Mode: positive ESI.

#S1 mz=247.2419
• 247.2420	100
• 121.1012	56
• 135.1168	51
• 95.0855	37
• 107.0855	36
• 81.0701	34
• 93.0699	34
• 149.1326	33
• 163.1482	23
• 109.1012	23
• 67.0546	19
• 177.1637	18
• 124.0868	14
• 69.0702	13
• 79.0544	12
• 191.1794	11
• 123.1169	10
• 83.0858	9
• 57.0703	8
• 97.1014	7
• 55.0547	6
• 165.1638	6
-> Composition C18H31+; not identified further. Observed at 500 s.
Peaks: 247.2420 = C18H31+ (precursor); 191.1794 = C14H23+ (loss of C4H8); 177.1637 = C13H21+ (loss of C5H10); 165.1638 = C12H21+ (loss of C6H10); 163.1482 = C12H19+ (loss of C6H12); 149.1326 = C11H17+ (loss of C7H14); 135.1168 = C10H15+; 123.1169 = C9H15+; 121.1012 = C9H13+; 109.1012 = C8H13+; 107.0855 = C8H11+; 97.1014 = C7H13+; 95.0855 = C7H11+; 93.0699 = C7H9+; 83.0858 = C6H11+; 81.0701 = C6H9+; 79.0544 = C6H7+; 69.0702 = C5H9+; 67.0546 = C5H7+; 57.0703 = C4H9+; 55.0547 = C4H7+

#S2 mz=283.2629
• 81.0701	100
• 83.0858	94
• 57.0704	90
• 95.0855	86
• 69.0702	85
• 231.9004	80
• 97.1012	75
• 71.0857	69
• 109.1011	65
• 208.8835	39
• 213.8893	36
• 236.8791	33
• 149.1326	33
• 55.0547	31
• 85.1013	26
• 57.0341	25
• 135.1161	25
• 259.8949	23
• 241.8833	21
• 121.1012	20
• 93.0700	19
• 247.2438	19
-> Composition C18H35O2+; not identified further. Observed at 501 s.
Peaks: 149.1326 = C11H17+; 135.1161 = C10H15+; 121.1012 = C9H13+; 109.1011 = C8H13+; 97.1012 = C7H13+; 95.0855 = C7H11+; 93.0700 = C7H9+; 85.1013 = C6H13+; 83.0858 = C6H11+; 81.0701 = C6H9+; 71.0857 = C5H11+; 69.0702 = C5H9+; 57.0704 = C4H9+; 57.0341 = C3H5O+; 55.0547 = C4H7+

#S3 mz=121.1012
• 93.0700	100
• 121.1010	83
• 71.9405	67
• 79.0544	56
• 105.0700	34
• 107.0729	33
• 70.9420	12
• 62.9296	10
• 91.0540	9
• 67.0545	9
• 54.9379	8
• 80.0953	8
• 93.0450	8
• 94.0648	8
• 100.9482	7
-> Composition C9H13+; not identified further. Observed at 502 s.
Peaks: 121.1010 = C9H13+ (precursor); 105.0700 = C8H9+ (loss of CH4); 93.0700 = C7H9+ (loss of C2H4); 91.0540 = C7H7+ (loss of C2H6); 79.0544 = C6H7+ (loss of C3H6); 67.0545 = C5H7+ (loss of C4H6)

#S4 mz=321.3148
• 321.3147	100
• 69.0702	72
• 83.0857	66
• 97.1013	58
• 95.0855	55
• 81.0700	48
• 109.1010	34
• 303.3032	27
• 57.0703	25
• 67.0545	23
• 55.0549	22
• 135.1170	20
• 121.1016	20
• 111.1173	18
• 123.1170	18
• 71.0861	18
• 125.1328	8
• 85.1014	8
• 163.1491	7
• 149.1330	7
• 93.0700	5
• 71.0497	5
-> Composition C22H41O+; not identified further. Likely class: Fatty Acyls. Observed at 542 s.
Peaks: 321.3147 = C22H41O+ (precursor); 149.1330 = C11H17+; 135.1170 = C10H15+; 125.1328 = C9H17+; 123.1170 = C9H15+; 121.1016 = C9H13+; 111.1173 = C8H15+; 109.1010 = C8H13+; 97.1013 = C7H13+; 95.0855 = C7H11+; 93.0700 = C7H9+; 85.1014 = C6H13+; 83.0857 = C6H11+; 81.0700 = C6H9+; 71.0861 = C5H11+; 71.0497 = C4H7O+; 69.0702 = C5H9+; 67.0545 = C5H7+; 57.0703 = C4H9+; 55.0549 = C4H7+

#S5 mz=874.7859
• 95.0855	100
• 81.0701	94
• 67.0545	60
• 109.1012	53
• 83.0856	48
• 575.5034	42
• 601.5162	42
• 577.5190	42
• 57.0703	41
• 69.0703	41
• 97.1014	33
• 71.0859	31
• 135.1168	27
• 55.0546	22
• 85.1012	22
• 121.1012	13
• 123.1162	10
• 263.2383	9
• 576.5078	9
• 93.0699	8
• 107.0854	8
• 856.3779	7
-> triacylglycerol; TG 52:3; C55H100O6; [M+NH4]+. Observed at 574 s.
Peaks: 577.5190 = C37H69O4+; 575.5034 = C37H67O4+; 135.1168 = C10H15+; 123.1162 = C9H15+; 121.1012 = C9H13+; 109.1012 = C8H13+; 107.0854 = C8H11+; 97.1014 = C7H13+; 95.0855 = C7H11+; 93.0699 = C7H9+; 85.1012 = C6H13+; 83.0856 = C6H11+; 81.0701 = C6H9+; 71.0859 = C5H11+; 69.0703 = C5H9+; 67.0545 = C5H7+; 57.0703 = C4H9+; 55.0546 = C4H7+

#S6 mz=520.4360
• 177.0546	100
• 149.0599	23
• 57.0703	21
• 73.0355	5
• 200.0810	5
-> Composition C32H58NO4+; not identified further. Likely class: Cinnamic acids and derivatives. Observed at 602 s.
Peaks: 177.0546 = C10H9O3+; 149.0599 = C9H9O2+; 57.0703 = C4H9+
Candidates for C32H54O4 [M+NH4]+, with the chance of each: Docosyl trans-ferulate, CCCCCCCCCCCCCCCCCCCCCCOC(=O)C=Cc1ccc(O)c(OC)c1 0.28; other 0.72

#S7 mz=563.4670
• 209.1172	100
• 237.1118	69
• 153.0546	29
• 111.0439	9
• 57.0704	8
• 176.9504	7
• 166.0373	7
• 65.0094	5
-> Composition C35H63O5+; not identified further. Observed at 617 s.
Peaks: 237.1118 = C13H17O4+; 209.1172 = C12H17O3+; 153.0546 = C8H9O3+; 111.0439 = C6H7O2+; 57.0704 = C4H9+

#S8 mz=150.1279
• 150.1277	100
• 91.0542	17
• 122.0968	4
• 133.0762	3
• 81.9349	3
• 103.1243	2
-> Composition C10H16N+; not identified further. Observed at 702 s.
Peaks: 150.1277 = C10H16N+ (precursor); 122.0968 = C8H12N+ (loss of C2H4); 91.0542 = C7H7+ (loss of C3H9N)

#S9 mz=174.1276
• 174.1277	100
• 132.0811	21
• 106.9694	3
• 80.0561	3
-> C12H16N+; most likely C12H15N as [M+H]+. No structure assigned. Observed at 702 s.
Peaks: 174.1277 = C12H16N+ (precursor); 132.0811 = C9H10N+ (loss of C3H6)

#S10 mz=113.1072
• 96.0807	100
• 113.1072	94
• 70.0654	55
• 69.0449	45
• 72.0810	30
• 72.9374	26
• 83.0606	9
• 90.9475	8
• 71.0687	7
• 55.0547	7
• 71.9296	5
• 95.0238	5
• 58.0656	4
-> Composition C6H13N2+; not identified further. Observed at 704 s.
Peaks: 113.1072 = C6H13N2+ (precursor); 96.0807 = C6H10N+ (loss of NH3); 83.0606 = C4H7N2+ (loss of C2H6); 72.0810 = C4H10N+ (loss of C2H3N); 70.0654 = C4H8N+ (loss of C2H5N); 69.0449 = C3H5N2+ (loss of C3H8); 58.0656 = C3H8N+ (loss of C3H5N); 55.0547 = C4H7+ (loss of C2H6N2)

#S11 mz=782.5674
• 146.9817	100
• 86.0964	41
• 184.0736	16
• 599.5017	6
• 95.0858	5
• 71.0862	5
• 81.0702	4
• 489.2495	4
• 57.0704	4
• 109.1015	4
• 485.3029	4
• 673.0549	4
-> Best ion formula, uncertain: C42H82NNaO8P+. Likely class: Glycerophospholipids. Observed at 706 s.
Peaks: 146.9817 = C2H5NaO4P+; 95.0858 = C7H11+; 86.0964 = C5H12N+; 81.0702 = C6H9+; 71.0862 = C5H11+

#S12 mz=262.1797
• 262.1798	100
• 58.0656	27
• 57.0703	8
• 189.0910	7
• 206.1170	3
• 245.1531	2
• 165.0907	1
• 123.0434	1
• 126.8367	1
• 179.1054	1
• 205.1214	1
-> Composition C16H24NO2+; not identified further. Observed at 707 s.
Peaks: 262.1798 = C16H24NO2+ (precursor); 245.1531 = C16H21O2+ (loss of NH3); 206.1170 = C12H16NO2+ (loss of C4H8); 189.0910 = C12H13O2+ (loss of C4H11N); 165.0907 = C10H13O2+ (loss of C6H11N); 123.0434 = C7H7O2+; 58.0656 = C3H8N+; 57.0703 = C4H9+

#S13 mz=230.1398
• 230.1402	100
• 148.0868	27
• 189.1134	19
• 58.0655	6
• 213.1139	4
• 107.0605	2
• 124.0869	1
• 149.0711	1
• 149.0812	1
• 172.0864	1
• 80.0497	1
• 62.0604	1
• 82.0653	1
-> Composition C12H16N5+; not identified further. Likely class: Diazines. Observed at 708 s.
Peaks: 230.1402 = C12H16N5+ (precursor); 213.1139 = C12H13N4+ (loss of NH3); 189.1134 = C10H13N4+ (loss of C2H3N); 148.0868 = C8H10N3+ (loss of C4H6N2); 124.0869 = C6H10N3+; 107.0605 = C6H7N2+; 58.0655 = C3H8N+

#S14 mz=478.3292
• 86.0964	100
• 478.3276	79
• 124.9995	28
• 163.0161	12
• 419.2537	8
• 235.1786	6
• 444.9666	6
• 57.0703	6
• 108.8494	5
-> Composition C24H49NO6P+; not identified further. Likely class: Glycerophospholipids. Observed at 711 s.
Peaks: 478.3276 = C24H49NO6P+ (precursor); 163.0161 = C5H8O4P+; 124.9995 = C2H6O4P+; 86.0964 = C5H12N+; 57.0703 = C4H9+

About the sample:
Species: Mus musculus
MS platform: Q Exactive
This injection: sex: female; method: C18 reverse phase, positive ESI, Q Exactive; material: uterus; extract: methanol-water (1:1)
Project: ABX 3D Mouse Plates 17-21
Tags: Antibiotics, mouse models
